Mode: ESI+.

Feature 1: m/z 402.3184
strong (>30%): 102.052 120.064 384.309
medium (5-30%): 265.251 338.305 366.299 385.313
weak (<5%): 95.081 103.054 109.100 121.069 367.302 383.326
Ion formula C22H44NO5+; adduct and structure open. Likely class: Carboxylic acids and derivatives. RT 1242 s.
Peak formulas, by exact mass: 384.309: C22H42NO4+; 366.299: C22H40NO3+; 338.305: C21H40NO2+; 265.251: C18H33O+; 120.064: C4H10NO3+

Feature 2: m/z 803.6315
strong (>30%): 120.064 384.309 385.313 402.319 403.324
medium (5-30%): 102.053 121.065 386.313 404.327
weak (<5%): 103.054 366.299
Ion formula C44H87N2O10+; adduct and structure open. Likely class: Carboxylic acids and derivatives. This ion alone may not settle the call. RT 1243 s.
Peak formulas, by exact mass: 402.319: C22H44NO5+; 385.313: C26H41O2+; 384.309: C22H42NO4+; 366.299: C22H40NO3+; 120.064: C4H10NO3+; 102.053: C4H8NO2+

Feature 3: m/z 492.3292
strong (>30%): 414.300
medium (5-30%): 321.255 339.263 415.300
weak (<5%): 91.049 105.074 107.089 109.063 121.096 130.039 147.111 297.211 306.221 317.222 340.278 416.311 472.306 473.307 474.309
Ion C28H46NO6+, likely [M+H]+ of C28H45NO6; structure open. RT 1247 s.
Peak formulas, by exact mass: 415.300: C23H43O6+; 414.300: C26H40NO3+; 339.263: C24H35O+
Possible structures for C28H45NO6 [M+H]+ (probability): 0.09 CC(=O)OC1CCC2(C)C(CCC3C2CC(O)C2(C)C(C(C)CCC(=O)NCC(=O)O)CCC32)C1 (in silico); 0.03 CC(=O)OC1CCC2(C)C(C1)CC(O)C1C2CCC2(C)C(C(C)CCC(=O)NCC(=O)O)CCC12 (in silico); 0.88 something else

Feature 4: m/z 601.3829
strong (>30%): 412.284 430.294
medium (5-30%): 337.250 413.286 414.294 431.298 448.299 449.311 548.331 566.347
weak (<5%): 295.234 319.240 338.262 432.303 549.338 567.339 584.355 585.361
Ion C34H53N2O7+, likely [M+NH4]+ of C34H49NO7; structure open. Likely class: Steroids and steroid derivatives. RT 1254 s.
Peak formulas, by exact mass: 584.355: C34H50NO7+; 566.347: C34H48NO6+; 548.331: C34H46NO5+; 448.299: C26H42NO5+; 430.294: C26H40NO4+; 412.284: C26H38NO3+
Possible structures for C34H49NO7 [M+NH4]+ (probability): 0.09 CC(CCC(=O)NCC(=O)O)C1CCC2C3C(O)CC4CC(OC(=O)Cc5ccccc5)CCC4(C)C3CC(O)C12C (in silico); 0.05 CC(CCC(=O)NCC(=O)O)C1CCC2C3C(O)CC4CC(O)CCC4(C)C3CC(OC(=O)Cc3ccccc3)C12C (in silico); 0.86 something else

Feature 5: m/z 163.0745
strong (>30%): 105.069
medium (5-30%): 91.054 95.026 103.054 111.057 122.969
Ion C10H11O2+, likely [M+H]+ of C10H10O2; structure open. RT 1289 s.
Peak formulas, by exact mass: 105.069: C8H9+; 103.054: C8H7+; 91.054: C7H7+
Possible structures for C10H10O2 [M+H]+ (probability): 0.34 Safrole, C=CCc1ccc2c(c1)OCO2; 0.07 Isosafrole, CC=Cc1ccc2c(c1)OCO2; 0.59 something else

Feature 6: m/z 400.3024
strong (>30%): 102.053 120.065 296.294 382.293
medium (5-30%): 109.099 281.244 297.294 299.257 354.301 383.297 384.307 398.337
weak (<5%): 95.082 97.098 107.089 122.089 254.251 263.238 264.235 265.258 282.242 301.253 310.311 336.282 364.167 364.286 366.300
Ion C22H42NO5+, likely [M+H]+ of C22H41NO5; structure open. Likely class: Carboxylic acids and derivatives. RT 1295 s.
Peak formulas, by exact mass: 382.293: C22H40NO4+; 354.301: C21H40NO3+; 299.257: C18H35O3+; 296.294: C19H38NO+; 281.244: C18H33O2+; 120.065: C4H10NO3+; 109.099: C8H13+; 102.053: C4H8NO2+
Possible structures for C22H41NO5 [M+H]+ (probability): 0.17 4-hydroxy-2-(3-oxooctadecanoylamino)butanoic acid, CCCCCCCCCCCCCCCC(=O)CC(=O)NC(CCO)C(=O)O; 0.05 CCCCCCCCCC(=O)CCCCCCCC(=O)NC(C(=O)O)C(C)O (in silico); 0.78 something else

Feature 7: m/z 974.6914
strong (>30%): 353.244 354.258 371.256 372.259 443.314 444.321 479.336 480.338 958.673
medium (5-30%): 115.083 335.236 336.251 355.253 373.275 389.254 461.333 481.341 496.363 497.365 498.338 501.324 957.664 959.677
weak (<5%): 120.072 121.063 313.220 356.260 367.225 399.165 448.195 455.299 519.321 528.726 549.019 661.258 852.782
Ion C56H96NO12+, likely [2M+NH4]+ of C28H46O6; structure open. Likely class: Steroids and steroid derivatives. This ion alone may not settle the call. RT 1314 s.
Peak formulas, by exact mass: 957.664: C56H93O12+; 519.321: C37H43O2+; 496.363: C28H50NO6+; 479.336: C28H47O6+; 455.299: C25H43O7+; 443.314: C28H43O4+; 371.256: C24H35O3+; 367.225: C24H31O3+; 354.258: C20H36NO4+; 353.244: C24H33O2+; 336.251: C20H34NO3+; 335.236: C24H31O+; 121.063: C8H9O+

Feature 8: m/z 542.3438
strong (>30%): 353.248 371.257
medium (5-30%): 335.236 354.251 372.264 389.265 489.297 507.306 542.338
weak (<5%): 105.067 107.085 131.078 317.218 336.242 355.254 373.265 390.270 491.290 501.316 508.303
Ion C32H48NO6+, likely [M+NH4]+ of C32H44O6; structure open. Likely class: Steroids and steroid derivatives. RT 1316 s.
Peak formulas, by exact mass: 507.306: C32H43O5+; 489.297: C32H41O4+; 389.265: C24H37O4+; 371.257: C24H35O3+; 353.248: C24H33O2+; 335.236: C24H31O+

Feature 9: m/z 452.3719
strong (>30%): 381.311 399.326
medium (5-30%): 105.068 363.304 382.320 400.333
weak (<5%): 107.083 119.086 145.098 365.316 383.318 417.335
Ion formula C25H51NNaO4+; adduct and structure open. This ion alone may not settle the call. RT 1358 s.
Peak formulas, by exact mass: 383.318: C23H43O4+

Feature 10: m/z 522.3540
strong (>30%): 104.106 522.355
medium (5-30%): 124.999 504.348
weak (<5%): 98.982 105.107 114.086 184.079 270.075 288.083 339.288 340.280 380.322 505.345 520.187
Ion formula C26H53NO7P+; adduct and structure open. Likely class: Glycerophospholipids. RT 1385 s.
Peak formulas, by exact mass: 522.355: precursor; 504.348: C26H51NO6P+; 124.999: C2H6O4P+; 104.106: C5H14NO+

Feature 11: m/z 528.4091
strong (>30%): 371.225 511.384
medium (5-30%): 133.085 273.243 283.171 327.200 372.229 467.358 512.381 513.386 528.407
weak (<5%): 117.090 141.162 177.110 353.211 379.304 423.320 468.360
Ion formula C26H58NO9+; adduct and structure open. Likely class: Organooxygen compounds. RT 1409 s.
Peak formulas, by exact mass: 528.407: precursor; 512.381: C25H54NO9+; 511.384: C26H55O9+; 467.358: C24H51O8+; 379.304: C20H43O6+; 371.225: C16H35O9+; 327.200: C14H31O8+; 273.243: C16H33O3+; 133.085: C6H13O3+

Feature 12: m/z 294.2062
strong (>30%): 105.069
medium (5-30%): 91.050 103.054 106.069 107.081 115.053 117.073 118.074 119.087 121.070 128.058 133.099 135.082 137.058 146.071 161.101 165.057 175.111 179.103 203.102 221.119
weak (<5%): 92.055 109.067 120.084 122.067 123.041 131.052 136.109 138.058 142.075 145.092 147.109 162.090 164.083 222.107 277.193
Ion formula C17H28NO3+; adduct and structure open. RT 1410 s.
Peak formulas, by exact mass: 221.119: C13H17O3+; 175.111: C12H15O+; 137.058: C8H9O2+; 133.099: C10H13+; 119.087: C9H11+; 115.053: C9H7+; 105.069: C8H9+; 103.054: C8H7+

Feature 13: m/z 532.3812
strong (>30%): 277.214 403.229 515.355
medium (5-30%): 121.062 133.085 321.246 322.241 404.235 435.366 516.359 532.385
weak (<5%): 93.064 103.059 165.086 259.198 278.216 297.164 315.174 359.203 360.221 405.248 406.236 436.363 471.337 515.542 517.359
Ion formula C28H54NO8+; adduct and structure open. RT 1433 s.
Peak formulas, by exact mass: 532.385: precursor; 515.355: C28H51O8+; 436.363: C23H50NO6+; 435.366: C24H51O6+; 403.229: C20H35O8+; 277.214: C18H29O2+

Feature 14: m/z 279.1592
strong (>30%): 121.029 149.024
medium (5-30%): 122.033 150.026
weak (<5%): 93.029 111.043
[M+H]+, C16H22O4, CCCCOC(=O)c1ccccc1C(=O)OCCCC, Dibutyl phthalate [level 2] The spectrum does not separate it from Diisobutyl phthalate (CC(C)COC(=O)c1ccccc1C(=O)OCC(C)C). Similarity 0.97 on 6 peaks. RT 1498 s.
Peak formulas, by exact mass: 149.024: C8H5O3+; 121.029: C7H5O2+; 111.043: C6H7O2+

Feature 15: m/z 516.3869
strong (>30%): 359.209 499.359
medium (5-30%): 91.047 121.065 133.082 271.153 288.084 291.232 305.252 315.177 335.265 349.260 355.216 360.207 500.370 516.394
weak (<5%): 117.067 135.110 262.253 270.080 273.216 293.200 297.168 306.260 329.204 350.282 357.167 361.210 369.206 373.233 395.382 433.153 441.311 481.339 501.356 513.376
Ion formula C28H54NO7+; adduct and structure open. RT 1606 s.
Peak formulas, by exact mass: 499.359: C28H51O7+; 359.209: C18H31O7+; 349.260: C18H37O6+; 315.177: C16H27O6+; 271.153: C14H23O5+; 121.065: C8H9O+

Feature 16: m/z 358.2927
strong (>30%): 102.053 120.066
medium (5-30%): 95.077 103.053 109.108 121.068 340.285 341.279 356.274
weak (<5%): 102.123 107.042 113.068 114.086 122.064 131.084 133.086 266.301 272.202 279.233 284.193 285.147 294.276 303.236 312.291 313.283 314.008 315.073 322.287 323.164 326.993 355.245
Ion formula C20H40NO4+; adduct and structure open. Likely class: Carboxylic acids and derivatives. RT 1624 s.
Peak formulas, by exact mass: 340.285: C20H38NO3+; 120.066: C4H10NO3+

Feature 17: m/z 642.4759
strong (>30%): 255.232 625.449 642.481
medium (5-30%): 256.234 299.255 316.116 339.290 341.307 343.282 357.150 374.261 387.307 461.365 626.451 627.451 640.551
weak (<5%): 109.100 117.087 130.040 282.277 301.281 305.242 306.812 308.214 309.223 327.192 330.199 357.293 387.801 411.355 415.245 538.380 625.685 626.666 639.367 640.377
Ion formula C32H68NO11+; adduct and structure open. RT 1700 s.
Peak formulas, by exact mass: 642.481: precursor; 625.449: C32H65O11+; 343.282: C20H39O4+; 339.290: C21H39O3+; 327.192: C21H27O3+; 299.255: C18H35O3+; 255.232: C16H31O2+

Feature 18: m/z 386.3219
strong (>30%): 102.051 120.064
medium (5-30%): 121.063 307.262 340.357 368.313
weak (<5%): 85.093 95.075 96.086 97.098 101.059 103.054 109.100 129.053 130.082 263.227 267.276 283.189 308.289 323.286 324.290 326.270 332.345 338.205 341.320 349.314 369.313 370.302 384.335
Ion formula C22H44NO4+; adduct and structure open. Likely class: Carboxylic acids and derivatives. RT 1802 s.
Peak formulas, by exact mass: 368.313: C22H42NO3+; 307.262: C20H35O2+; 121.063: C8H9O+; 120.064: C4H10NO3+

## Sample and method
Organism: Bacillus axarquiensis
MS platform: micrOTOF-Q II
Extract: ethyl acetate
Insecticidal activity class: C
Method: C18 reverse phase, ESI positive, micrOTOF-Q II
Material: bacterial culture extract
Medium: A1 liquid medium
Dataset: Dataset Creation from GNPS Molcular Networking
Tags: Marine, Bacteria
